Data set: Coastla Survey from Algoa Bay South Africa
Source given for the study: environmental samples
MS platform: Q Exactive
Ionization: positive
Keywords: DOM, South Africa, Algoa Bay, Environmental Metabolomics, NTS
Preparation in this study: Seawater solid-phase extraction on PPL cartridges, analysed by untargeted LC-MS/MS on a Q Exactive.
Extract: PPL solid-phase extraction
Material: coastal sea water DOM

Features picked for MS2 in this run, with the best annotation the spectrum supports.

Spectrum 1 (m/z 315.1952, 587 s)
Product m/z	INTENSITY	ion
119.0857	175	C9H11+ loss of C11H16O3
121.1013	184
133.1012	180
149.0597	388	C9H9O2+ loss of C11H18O
150.0631	342
151.0651	220
157.1012	166	C12H13+ loss of C8H14O3
171.1169	175	C13H15+ loss of C7H12O3
255.1383	180	C17H19O2+ loss of C3H8O
255.1750	166	C18H23O+ loss of C2H4O2
269.1905	350	C19H25O+ loss of CH2O2
297.1493	200
297.1854	535	C20H25O2+ loss of H2O
315.1955	1000	C20H27O3+ (precursor)
ID: The ion is C20H27O3+.

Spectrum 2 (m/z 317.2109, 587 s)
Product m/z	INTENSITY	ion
95.0860	286	C7H11+
107.0859	329	C8H11+
119.0858	320	C9H11+ loss of C11H18O3
133.1013	296
169.1033	371
170.1080	492
215.1088	303
216.1136	392	C14H16O2+•
257.1534	392	C17H21O2+ loss of C3H8O
271.1696	308	C18H23O2+ loss of C2H6O
271.2056	427	C19H27O+ loss of CH2O2
299.1645	465
299.2008	648	C20H27O2+ loss of H2O
317.2115	1000	C20H29O3+ (precursor)
ID: The ion is C20H29O3+.
Structure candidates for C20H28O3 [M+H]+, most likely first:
- CC1=CCCC2(C)OC2CCC(C)=CC2OC(=O)C(C)=C2CC1 (0.20)
- none of these (0.80)

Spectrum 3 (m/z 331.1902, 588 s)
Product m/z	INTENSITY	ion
95.0860	257	C7H11+
107.0858	237	C8H11+
119.0858	277	C9H11+
121.1013	194
133.1013	255
135.0807	219
145.1012	220
159.1167	211	C12H15+ loss of C8H12O4
267.1745	203	C19H23O+ loss of CH2O2 + H2O
271.1693	315	C18H23O2+ loss of C2H4O2
285.1851	423	C19H25O2+ loss of CH2O2
295.1695	218	C20H23O2+ loss of 2 H2O
313.1798	664	C20H25O3+ loss of H2O
331.1900	1000	C20H27O4+ (precursor)
ID: The ion is C20H27O4+.

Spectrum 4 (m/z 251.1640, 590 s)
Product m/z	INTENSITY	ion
95.0860	113	C7H11+ loss of C8H12O3
107.0859	135	C8H11+ loss of C7H12O3
121.1013	148
145.1011	140
159.1169	124	C12H15+ loss of C3H8O3
173.1324	132	C13H17+ loss of C2H6O3
177.1272	113	C12H17O+ loss of C3H6O2
187.1481	116
191.1064	121	C12H15O2+ loss of C3H8O
191.1430	279	C13H19O+ loss of C2H4O2
195.1015	384	C11H15O3+ loss of C4H8
219.1379	243
233.1535	293	C15H21O2+ loss of H2O
251.1639	1000	C15H23O3+ (precursor)
ID: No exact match. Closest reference: Walleminone, C=C1CC(O)C(O)C(C)C(=O)CC2C1CC2(C)C ([M+H-H2O]+ 235.1693), shifted by +15.9949 (+O). (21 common, 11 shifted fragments) Ion formula C15H23O3+. The link is tentative.

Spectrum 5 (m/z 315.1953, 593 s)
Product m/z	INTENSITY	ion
93.0703	165	C7H9+
95.0860	166	C7H11+
107.0859	165	C8H11+
119.0858	174	C9H11+ loss of C11H16O3
121.1013	180
133.1012	254
145.1014	159
149.0598	560	C9H9O2+ loss of C11H18O
213.1273	158	C15H17O+ loss of C5H10O2
255.1383	175	C17H19O2+ loss of C3H8O
255.1747	199	C18H23O+ loss of C2H4O2
269.1904	351	C19H25O+ loss of CH2O2
297.1853	539	C20H25O2+ loss of H2O
315.1959	1000	C20H27O3+ (precursor)
ID: The ion is C20H27O3+.

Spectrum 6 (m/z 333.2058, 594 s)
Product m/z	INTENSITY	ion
95.0860	366	C7H11+
107.0859	350	C8H11+
109.1016	331	C8H13+
119.0858	382	C9H11+
121.1015	380
133.1012	390
145.1011	359
159.1166	306	C12H15+ loss of C8H14O4
269.1903	348	C19H25O+ loss of CH2O2 + H2O
273.1852	358	C18H25O2+ loss of C2H4O2
287.2007	546	C19H27O2+ loss of CH2O2
297.1847	436	C20H25O2+ loss of 2 H2O
315.1959	877	C20H27O3+ loss of H2O
333.2065	1000	C20H29O4+ (precursor)
ID: Level 3: related to the [M+H-H2O]+ ion of 12,15-dihydroxy-7-methyl-8-oxabicyclo[11.3.0]hexadeca-2,10-dien-9-one, CC1CCCC=CC2CC(O)CC2C(O)C=CC(=O)O1, with +C4H6O (+70.0419 Da). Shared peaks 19, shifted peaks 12. Ion formula C20H29O4+. The formula is firmer than the structure.

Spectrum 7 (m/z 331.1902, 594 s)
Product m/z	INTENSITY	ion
95.0861	182	C7H11+
107.0860	225	C8H11+
109.1015	226	C8H13+
119.0857	243	C9H11+
121.1012	183
133.1013	224
145.1011	215
159.1169	199	C12H15+ loss of C8H12O4
171.1168	195	C13H15+ loss of C7H12O4
271.1695	339	C18H23O2+ loss of C2H4O2
285.1850	429	C19H25O2+ loss of CH2O2
299.1643	182	C19H23O3+ loss of CH4O
313.1797	589	C20H25O3+ loss of H2O
331.1901	1000	C20H27O4+ (precursor)
ID: The ion is C20H27O4+.

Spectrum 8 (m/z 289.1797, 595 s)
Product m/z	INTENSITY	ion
119.0857	170	C9H11+ loss of C9H14O3
121.1014	180
133.1013	161
145.1012	194
173.0963	167
173.1328	158	C13H17+ loss of C5H8O3
187.1116	188	C13H15O+ loss of C5H10O2
229.1228	208	C15H17O2+ loss of C3H8O
229.1583	311	C16H21O+ loss of C2H4O2
231.1380	182	C15H19O2+ loss of C3H6O
243.1745	200	C17H23O+ loss of CH2O2
257.1535	186	C17H21O2+ loss of CH4O
271.1694	448	C18H23O2+ loss of H2O
289.1797	1000	C18H25O3+ (precursor)
ID: The ion is C18H25O3+.
